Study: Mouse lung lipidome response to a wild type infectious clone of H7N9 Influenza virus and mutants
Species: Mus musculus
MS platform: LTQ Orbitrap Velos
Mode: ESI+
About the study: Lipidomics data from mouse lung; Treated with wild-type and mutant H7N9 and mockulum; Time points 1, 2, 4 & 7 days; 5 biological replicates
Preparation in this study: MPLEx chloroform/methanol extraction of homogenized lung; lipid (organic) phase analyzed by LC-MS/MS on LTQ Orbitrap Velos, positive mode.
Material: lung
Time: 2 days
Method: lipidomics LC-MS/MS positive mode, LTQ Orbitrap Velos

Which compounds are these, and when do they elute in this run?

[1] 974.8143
91.0543	100	C7H7+
93.0700	69	C7H9+
95.0856	97	C7H11+
105.0700	64	C8H9+
107.0855	49	C8H11+
109.1012	59	C8H13+
117.0699	42	C9H9+
119.0854	72	C9H11+
121.1012	64	C9H13+
123.1166	24	C9H15+
129.0699	22	C10H9+
131.0855	52	C10H11+
133.1011	67	C10H13+
135.1167	25	C10H15+
143.0854	24	C11H11+
145.1013	37	C11H13+
147.1170	25	C11H15+
159.1167	29	C12H15+
161.1326	19	C12H17+
171.1170	19	C13H15+
201.1635	22	C15H21+
203.1789	23	C15H23+
[2] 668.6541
95.0857	4	C7H11+
97.1014	2
109.1013	3
252.2686	6	C17H34N+
264.2687	44	C18H34N+
265.2527	16	C18H33O+
270.2792	3
282.2794	66	C18H36NO+
300.2898	70	C18H38NO2+
311.2946	9	C20H39O2+
312.2979	9
318.3004	27	C18H40NO3+
368.3890	20	C24H50NO+
632.6342	22	C42H82NO2+ loss of 2 H2O
650.6443	100	C42H84NO3+ loss of H2O
[3] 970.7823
91.0543	68	C7H7+
93.0700	49	C7H9+
95.0855	67	C7H11+
105.0699	62	C8H9+
107.0855	41	C8H11+
109.1012	45	C8H13+
117.0699	45	C9H9+
119.0855	65	C9H11+
121.1012	52	C9H13+
131.0854	70	C10H11+
133.1011	56	C10H13+
135.1169	37	C10H15+
145.1010	49	C11H13+
147.1165	34	C11H15+
159.1167	29	C12H15+
161.1321	31	C12H17+
171.1167	27	C13H15+
185.1319	26	C14H17+
203.1789	33	C15H23+
339.2887	55	C21H39O3+
625.5175	100	C41H69O4+
649.5170	38	C43H69O4+
[4] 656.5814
95.0856	8	C7H11+
97.1012	3
109.1012	6	C8H13+
123.1168	4
137.1325	2
239.2369	12	C16H31O+
383.3155	100	C23H43O4+
411.3472	4
523.4714	3
551.5026	32	C35H67O4+
[5] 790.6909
95.0856	33	C7H11+
97.1012	10	C7H13+
109.1012	22	C8H13+
111.1168	6	C8H15+
121.1011	16	C9H13+
123.1168	13	C9H15+
135.1168	17	C10H15+
137.1324	9	C10H17+
149.1323	8	C11H17+
155.1429	12	C10H19O+
163.1480	6	C12H19+
184.0730	46
237.2210	10	C16H29O+
263.2366	19	C18H31O+
265.2524	10	C18H33O+
491.4089	64	C31H55O4+
493.4245	100	C31H57O4+
519.4398	62	C33H59O4+
545.4555	16	C35H61O4+
547.4712	27	C35H63O4+
573.4867	35	C37H65O4+
601.5182	47	C39H69O4+
[6] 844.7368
93.0700	6	C7H9+
95.0857	25	C7H11+
97.1014	8	C7H13+
107.0857	6	C8H11+
109.1013	18	C8H13+
121.1013	13	C9H13+
123.1169	14	C9H15+
133.1010	5	C10H13+
135.1169	12	C10H15+
137.1326	7	C10H17+
149.1325	8	C11H17+
163.1483	7	C12H19+
211.2056	7	C14H27O+
237.2212	7	C16H29O+
261.2211	7	C18H29O+
263.2370	15	C18H31O+
545.4570	11	C35H61O4+
547.4717	100	C35H63O4+
549.4876	19	C35H65O4+
571.4728	12	C37H63O4+
573.4872	45	C37H65O4+
599.5031	45	C39H67O4+
[7] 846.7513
93.0699	5	C7H9+
95.0856	24	C7H11+
97.1013	9	C7H13+
107.0856	5	C8H11+
109.1012	17	C8H13+
111.1168	6	C8H15+
121.1012	15	C9H13+
123.1168	13	C9H15+
135.1168	13	C10H15+
137.1323	7	C10H17+
149.1324	9	C11H17+
163.1478	5	C12H19+
219.2104	7	C16H27+
237.2210	17	C16H29O+
263.2365	10	C18H31O+
265.2524	11	C18H33O+
311.2582	4
547.4713	60	C35H63O4+
549.4870	51	C35H65O4+
573.4868	35	C37H65O4+
575.5026	100	C37H67O4+
601.5179	21	C39H69O4+
[8] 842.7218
93.0700	10	C7H9+
95.0856	30	C7H11+
97.1013	10	C7H13+
107.0856	11	C8H11+
109.1013	23	C8H13+
121.1012	24	C9H13+
123.1168	16	C9H15+
133.1011	8	C10H13+
135.1169	21	C10H15+
137.1325	8	C10H17+
149.1325	12	C11H17+
163.1479	6	C12H19+
184.0732	100
209.1898	8	C14H25O+
237.2211	12	C16H29O+
261.2209	12	C18H29O+
263.2367	16	C18H31O+
545.4563	82	C35H61O4+
547.4713	37	C35H63O4+
571.4719	55	C37H63O4+
573.4873	8	C37H65O4+
599.5028	40	C39H67O4+
[9] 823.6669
146.9817	13	C2H5NaO4P+
184.0731	4
264.2685	13	C18H34N+
265.2719	4
600.6071	2
618.6179	2
640.5998	100
764.5920	39	C43H84NNaO6P+ loss of C3H9N
823.6613	3	C46H93N2NaO6P+ (precursor)
[10] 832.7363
95.0856	31	C7H11+
97.1013	14	C7H13+
107.0856	7	C8H11+
109.1013	21	C8H13+
111.1169	10	C8H15+
121.1012	20	C9H13+
123.1168	16	C9H15+
135.1168	20	C10H15+
137.1325	9	C10H17+
149.1325	10	C11H17+
184.0732	8
237.2212	17	C16H29O+
251.2366	9	C17H31O+
263.2368	14	C18H31O+
533.4560	27	C34H61O4+
535.4717	71	C34H63O4+
547.4713	54	C35H63O4+
561.4876	100	C36H65O4+
573.4872	39	C37H65O4+
575.5029	10	C37H67O4+
587.5025	20	C38H67O4+
601.5185	11	C39H69O4+
[11] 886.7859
93.0700	8	C7H9+
95.0857	33	C7H11+
97.1013	13	C7H13+
107.0856	7	C8H11+
109.1013	23	C8H13+
111.1168	7	C8H15+
121.1013	19	C9H13+
123.1168	14	C9H15+
135.1168	20	C10H15+
137.1325	8	C10H17+
149.1325	11	C11H17+
163.1479	7	C12H19+
251.2367	12	C17H31O+
263.2368	17	C18H31O+
265.2526	14	C18H33O+
339.2896	7	C21H39O3+
573.4872	8	C37H65O4+
587.5029	73	C38H67O4+
589.5190	100	C38H69O4+
599.5035	16	C39H67O4+
601.5185	71	C39H69O4+
615.5339	9	C40H71O4+
[12] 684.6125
95.0856	8	C7H11+
97.1012	3
99.0805	7	C6H11O+
109.1012	7	C8H13+
123.1168	4	C9H15+
137.1323	2
239.2368	11	C16H31O+
383.3152	2
411.3464	100	C25H47O4+
439.3778	3
523.4709	3
551.5023	43	C35H67O4+
[13] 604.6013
252.2683	13	C17H34N+
264.2684	100	C18H34N+
282.2790	20	C18H36NO+
340.3570	2
[14] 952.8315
93.0702	11	C7H9+
95.0860	10	C7H11+
106.8602	9
135.1168	15	C10H15+
139.9221	8
177.9238	9
179.1418	9
187.1224	8
256.0213	8
299.1974	8
303.2677	14	C21H35O+
331.2630	100	C22H35O2+
332.2653	53
450.2566	9
604.5417	10	C39H72O4+•
622.4821	13
623.4868	9
624.5001	20	C40H66NO4+
648.5065	16
670.4712	15
672.5078	14
896.7870	8
[15] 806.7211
95.0856	47	C7H11+
97.1012	18	C7H13+
109.1012	35	C8H13+
111.1168	12	C8H15+
121.1012	22	C9H13+
123.1168	25	C9H15+
135.1167	19	C10H15+
137.1324	14	C10H17+
184.0731	19
237.2210	17	C16H29O+
263.2368	12	C18H31O+
507.4403	52	C32H59O4+
509.4560	70	C32H61O4+
521.4557	47	C33H61O4+
533.4557	50	C34H61O4+
535.4716	100	C34H63O4+
547.4713	74	C35H63O4+
549.4865	18	C35H65O4+
561.4873	76	C36H65O4+
563.5030	13	C36H67O4+
575.5030	34	C37H67O4+
603.5339	12	C39H71O4+
[16] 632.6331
252.2686	13	C17H34N+
264.2687	100	C18H34N+
282.2793	20	C18H36NO+
368.3891	2
[17] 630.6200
252.2687	11	C17H34N+
264.2688	100	C18H34N+
282.2794	20	C18H36NO+
612.6082	6	C42H78NO+ loss of H2O
630.6190	8	C42H80NO2+ (precursor)
[18] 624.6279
95.0856	4	C7H11+
109.1013	3
254.2840	2
266.2842	27	C18H36N+
284.2948	47	C18H38NO+
302.3052	8	C18H40NO2+
340.3573	27	C22H46NO+
588.6073	7	C40H78NO+ loss of 2 H2O
606.6177	100	C40H80NO2+ loss of H2O
[19] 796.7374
95.0857	12	C7H11+
97.1014	5	C7H13+
109.1014	10	C8H13+
111.1170	3
123.1169	6	C9H15+
137.1327	4
211.2056	7	C14H27O+
239.2370	11	C16H31O+
495.4400	4
523.4718	100	C33H63O4+
551.5031	52	C35H67O4+
[20] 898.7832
93.0700	6	C7H9+
95.0857	22	C7H11+
97.1013	5	C7H13+
107.0856	5	C8H11+
109.1013	14	C8H13+
121.1012	12	C9H13+
123.1169	10	C9H15+
133.1013	4	C10H13+
135.1168	11	C10H15+
137.1325	5	C10H17+
147.1168	4
149.1325	7	C11H17+
161.1323	4	C12H17+
163.1481	6	C12H19+
175.1479	4	C13H19+
245.2262	5	C18H29+
263.2368	17	C18H31O+
265.2526	10	C18H33O+
337.2733	5	C21H37O3+
339.2895	5	C21H39O3+
599.5029	51	C39H67O4+
601.5185	100	C39H69O4+
[21] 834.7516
95.0857	46	C7H11+
97.1014	21	C7H13+
109.1013	30	C8H13+
111.1169	14	C8H15+
121.1013	23	C9H13+
123.1169	22	C9H15+
135.1169	23	C10H15+
137.1326	13	C10H17+
149.1326	10	C11H17+
237.2212	19	C16H29O+
239.2371	11	C16H31O+
251.2369	12	C17H31O+
265.2526	15	C18H33O+
535.4720	81	C34H63O4+
537.4873	37	C34H65O4+
547.4719	15	C35H63O4+
549.4874	76	C35H65O4+
561.4881	89	C36H65O4+
563.5035	100	C36H67O4+
575.5034	71	C37H67O4+
577.5186	7	C37H69O4+
589.5194	34	C38H69O4+
[22] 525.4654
93.0699	6	C7H9+
95.0856	6	C7H11+
107.0856	5	C8H11+
109.1012	4	C8H13+
119.0855	5	C9H11+
121.1011	3
145.1012	3
147.1168	3
157.1009	3
159.1167	5	C12H15+
161.1323	4
173.1321	6	C13H17+
175.1478	6	C13H19+
185.1322	3
187.1479	6	C14H19+
189.1635	5	C14H21+
199.1476	6	C15H19+
201.1630	3
213.1635	12	C16H21+
241.1947	4
269.2262	100	C20H29+
525.4651	33	C36H61O2+ (precursor)
[23] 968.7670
91.0543	100	C7H7+
93.0700	45	C7H9+
95.0856	62	C7H11+
105.0699	55	C8H9+
107.0856	28	C8H11+
109.1014	28	C8H13+
117.0699	57	C9H9+
119.0855	51	C9H11+
121.1012	22	C9H13+
129.0699	38	C10H9+
131.0855	71	C10H11+
133.1010	28	C10H13+
141.0699	15	C11H9+
143.0853	26	C11H11+
145.1010	38	C11H13+
147.1166	14	C11H15+
157.1014	25	C12H13+
159.1163	26	C12H15+
161.1319	16	C12H17+
171.1162	19	C13H15+
173.1322	15	C13H17+
623.5009	19	C41H67O4+

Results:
1 (974.8143): Ion formula probably C63H108NO6+. RT = 70.0 min
2 (668.6541): Likely formula C42H85NO4 ([M+H]+, ion C42H86NO4+). Class: Sphingolipids. (p = 1.00). RT = 64.0 min
3 (970.7823): Ion formula probably C63H104NO6+. RT = 68.8 min
4 (656.5814): triacylglycerol; TG 36:0; C39H74O6; [M+NH4]+. RT = 63.9 min
5 (790.6909): triacylglycerol; TG 46:3; C49H88O6; [M+NH4]+. RT = 67.2 min
6 (844.7368): Lipid: TG 50:4 (C53H94O6, [M+NH4]+). RT = 68.6 min
7 (846.7513): triacylglycerol; TG 50:3; C53H96O6; [M+NH4]+. RT = 69.3 min
8 (842.7218): Level 3: TG 50:5 | C53H92O6 | [M+NH4]+. RT = 67.6 min
9 (823.6669): Likely formula C46H93N2O6P ([M+Na]+, ion C46H93N2NaO6P+). RT = 64.7 min
10 (832.7363): triacylglycerol; TG 49:3; C52H94O6; [M+NH4]+. Sum composition; the individual chains are not resolved. RT = 68.8 min
11 (886.7859): Level 3: TG 53:4 | C56H100O6 | [M+NH4]+. RT = 69.8 min
12 (684.6125): Lipid: TG 38:0 (C41H78O6, [M+NH4]+). RT = 65.5 min
13 (604.6013): Lipid: Cer 18:1;O2/22:0 (C40H79NO3, [M+H-H2O]+). RT = 63.0 min
14 (952.8315): Ion formula C61H110NO6+; adduct and structure open. RT = 68.9 min
15 (806.7211): Lipid: TG 47:2 (C50H92O6, [M+NH4]+). RT = 68.7 min
16 (632.6331): Fragments are those of a ceramide. Mass fits Cer 18:1;O2/24:0, C42H83NO3, as [M+H-H2O]+. Double-bond positions are not determined. RT = 64.8 min
17 (630.6200): Level 3: Cer 18:1;O2/24:1 | C42H81NO3 | [M+H-H2O]+. RT = 62.8 min
18 (624.6279): Likely formula C40H81NO3 ([M+H]+, ion C40H82NO3+). (p = 1.00). RT = 63.8 min
19 (796.7374): [M+NH4]+ of TG 46:0, C49H94O6 (rule-based lipid annotation). RT = 70.0 min
20 (898.7832): Lipid: TG 54:5 (C57H100O6, [M+NH4]+). RT = 69.5 min
21 (834.7516): Level 3: TG 49:2 | C52H96O6 | [M+NH4]+. RT = 69.6 min
22 (525.4654): Ion formula C36H61O2+; adduct and structure open. RT = 65.5 min
23 (968.7670): Likely formula C63H98O6 ([M+NH4]+, ion C63H102NO6+). RT = 68.5 min
